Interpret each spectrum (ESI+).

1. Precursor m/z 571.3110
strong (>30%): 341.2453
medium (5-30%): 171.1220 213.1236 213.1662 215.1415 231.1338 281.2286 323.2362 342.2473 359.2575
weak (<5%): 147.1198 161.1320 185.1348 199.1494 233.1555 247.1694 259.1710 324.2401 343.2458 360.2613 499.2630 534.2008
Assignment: Assigned ions: 341.2453 C23H33O2+, 281.2286 C21H29+. Likely formula C29H46O11 ([M+H]+, ion C29H47O11+). Likely class: Steroids and steroid derivatives. tR 257 s.
Structure candidates for C29H46O11 [M+H]+, most likely first: CC(CC(=O)O)C1CCC2C3C(O)CC4CC(OC5OC(C(=O)O)C(O)C(O)C5O)CCC4(C)C3CC(O)C12C (in silico): 0.14 | not listed: 0.86

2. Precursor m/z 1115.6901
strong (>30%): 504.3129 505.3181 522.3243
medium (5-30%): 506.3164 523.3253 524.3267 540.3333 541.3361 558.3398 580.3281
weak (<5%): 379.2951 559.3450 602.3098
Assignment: Ion formula C58H103N2O14S2+; adduct and structure open. Likely class: Steroids and steroid derivatives. tR 296 s.
Structure candidates for C29H51NO7S [2M+H]+, most likely first: CC(CCCC(C)C1CCC2C3C(O)CC4CC(O)CCC4(C)C3CC(O)C12C)C(=O)NCCS(=O)(=O)O: 0.30 | CC(CCCC(C)C1CCC2C3C(O)CC4CC(O)CC(O)C4(C)C3CCC12C)C(=O)NCCS(=O)(=O)O: 0.04 | not listed: 0.66

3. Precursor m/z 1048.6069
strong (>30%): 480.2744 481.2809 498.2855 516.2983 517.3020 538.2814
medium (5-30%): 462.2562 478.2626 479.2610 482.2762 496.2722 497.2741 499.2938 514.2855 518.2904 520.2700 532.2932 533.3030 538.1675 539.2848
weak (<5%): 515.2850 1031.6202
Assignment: Ion formula C52H94N3O14S2+; adduct and structure open. Another ion of the same compound would help confirm this. tR 264 s.

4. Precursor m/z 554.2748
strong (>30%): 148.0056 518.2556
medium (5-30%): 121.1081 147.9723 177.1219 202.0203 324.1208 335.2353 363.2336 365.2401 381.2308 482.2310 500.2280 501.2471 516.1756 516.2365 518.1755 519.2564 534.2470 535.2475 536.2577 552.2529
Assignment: Peaks explained: 501.2471 C23H42NaO8S+, 148.0056 C4H6NO3S+. Ion formula C26H45NNaO8S+; adduct and structure open. Likely class: Steroids and steroid derivatives. tR 225 s.

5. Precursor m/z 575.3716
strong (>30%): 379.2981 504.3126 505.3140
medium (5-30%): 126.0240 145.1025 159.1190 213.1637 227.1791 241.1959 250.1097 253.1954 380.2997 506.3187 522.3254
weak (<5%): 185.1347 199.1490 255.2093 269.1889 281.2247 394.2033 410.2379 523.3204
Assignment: Peaks explained: 522.3254 C29H48NO5S+, 504.3126 C29H46NO4S+, 253.1954 C19H25+, 145.1025 C11H13+. Likely formula C29H51NO7S ([M+NH4]+, ion C29H55N2O7S+). Likely class: Steroids and steroid derivatives. tR 293 s.
Structure candidates for C29H51NO7S [M+NH4]+, most likely first: CC(CCCC(C)C1CCC2C3C(O)CC4CC(O)CCC4(C)C3CC(O)C12C)C(=O)NCCS(=O)(=O)O: 0.47 | not listed: 0.53

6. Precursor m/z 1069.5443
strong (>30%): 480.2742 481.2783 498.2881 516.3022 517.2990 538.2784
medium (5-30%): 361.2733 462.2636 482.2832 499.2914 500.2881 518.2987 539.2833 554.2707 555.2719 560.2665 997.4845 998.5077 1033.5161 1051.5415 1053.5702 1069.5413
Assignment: Ion formula C52H90KN2O14S2+; adduct and structure open. Another ion of the same compound would help confirm this. tR 266 s.

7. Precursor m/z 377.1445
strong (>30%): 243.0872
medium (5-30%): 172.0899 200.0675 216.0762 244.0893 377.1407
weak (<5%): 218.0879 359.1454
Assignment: Assigned ions: 216.0762 C11H10N3O2+, 200.0675 C7H10N3O4+. Best structure, with high confidence: Riboflavin, Cc1cc2nc3c(=O)[nH]c(=O)nc-3n(CC(O)C(O)C(O)CO)c2cc1C (C17H20N4O6, [M+H]+). Likely class: Pteridines and derivatives. tR 166 s.
Structure candidates for C17H20N4O6 [M+H]+, most likely first: Riboflavin, Cc1cc2nc3c(=O)[nH]c(=O)nc-3n(CC(O)C(O)C(O)CO)c2cc1C: 0.91 | not listed: 0.09

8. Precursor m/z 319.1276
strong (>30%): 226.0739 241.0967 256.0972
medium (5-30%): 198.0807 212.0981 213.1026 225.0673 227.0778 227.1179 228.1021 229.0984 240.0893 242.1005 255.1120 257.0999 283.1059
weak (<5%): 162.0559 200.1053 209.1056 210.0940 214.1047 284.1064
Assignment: Peaks explained: 283.1059 C16H15N2O3+, 256.0972 C15H14NO3+, 255.1120 C15H15N2O2+, 241.0967 C14H13N2O2+, 227.1179 C14H15N2O+, 213.1026 C13H13N2O+. Likely formula C16H18N2O5 ([M+H]+, ion C16H19N2O5+). tR 200 s.
Structure candidates for C16H18N2O5 [M+H]+, most likely first: C=CC1=C(C)C(O)(C=C2NC(=O)C(CCC(=O)O)=C2C)NC1=O: 0.10 | C=CC1=C(C)C(=O)NC1(O)C=C1NC(=O)C(CCC(=O)O)=C1C: 0.08 | C=CC1=C(C)C(=O)NC1=CC1(O)NC(=O)C(CCC(=O)O)=C1C: 0.05 | not listed: 0.77

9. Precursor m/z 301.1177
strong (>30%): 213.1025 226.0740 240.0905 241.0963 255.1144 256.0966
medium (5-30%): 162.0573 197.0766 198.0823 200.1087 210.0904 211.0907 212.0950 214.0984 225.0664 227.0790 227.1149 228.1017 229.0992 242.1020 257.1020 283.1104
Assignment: Fragments: 256.0966 C15H14NO3+, 255.1144 C15H15N2O2+, 241.0963 C14H13N2O2+, 228.1017 C14H14NO2+, 213.1025 C13H13N2O+, 200.1087 C13H14NO+. Likely formula C16H16N2O4 ([M+H]+, ion C16H17N2O4+). tR 199 s.
Structure candidates for C16H16N2O4 [M+H]+, most likely first: C=CC1=C(C)C(=CC2=NC(=O)C(CCC(=O)O)=C2C)NC1=O: 0.15 | CCc1cc(=O)n(C)c2c1C(=O)C1=C(NC(O)C=C1C)C2=O: 0.04 | not listed: 0.81

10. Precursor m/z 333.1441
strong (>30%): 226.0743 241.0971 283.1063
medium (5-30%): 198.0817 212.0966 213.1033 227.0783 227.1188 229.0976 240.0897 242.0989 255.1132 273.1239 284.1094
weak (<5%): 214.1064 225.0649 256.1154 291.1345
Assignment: Likely formula C17H20N2O5 ([M+H]+, ion C17H21N2O5+). tR 221 s.

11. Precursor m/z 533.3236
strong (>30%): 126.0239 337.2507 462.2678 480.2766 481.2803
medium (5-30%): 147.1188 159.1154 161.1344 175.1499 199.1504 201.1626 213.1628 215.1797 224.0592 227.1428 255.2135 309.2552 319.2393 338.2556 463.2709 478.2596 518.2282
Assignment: Fragment formulas: 480.2766 C26H42NO5S+, 462.2678 C26H40NO4S+. Formula C26H45NO7S, ion [M+NH4]+. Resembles Taurocholic acid (CC(CCC(O)=NCCS(=O)(=O)O)C1CCC2C3C(O)CC4CC(O)CCC4(C)C3CC(O)C12C) but not peak for peak; possibly an isomer. tR 252 s.

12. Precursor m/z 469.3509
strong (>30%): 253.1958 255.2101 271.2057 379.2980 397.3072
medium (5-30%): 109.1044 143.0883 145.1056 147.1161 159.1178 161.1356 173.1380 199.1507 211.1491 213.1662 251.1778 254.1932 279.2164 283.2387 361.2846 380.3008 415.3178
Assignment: Main product ions: 255.2101 C19H27+, 253.1958 C19H25+. Likely formula C27H48O6 ([M+H]+, ion C27H49O6+). Likely class: Steroids and steroid derivatives. tR 257 s.
Structure candidates for C27H48O6 [M+H]+, most likely first: CC(C(O)CCC(C)(O)CO)C1CCC2C3C(O)CC4CC(O)CCC4(C)C3CC(O)C12C (in silico): 0.09 | CC(C(O)CCC(CO)CO)C1CCC2C3C(O)CC4CC(O)CCC4(C)C3CC(O)C12C (in silico): 0.04 | not listed: 0.87

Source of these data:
Source given for the study: animalia
Acquired on: maXis
Preparation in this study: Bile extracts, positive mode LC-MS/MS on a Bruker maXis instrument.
Material: bile
Method: positive mode LC-MS/MS, maXis
Project: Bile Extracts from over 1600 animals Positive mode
Tags: Bile Acids, Animals, Bile Salts
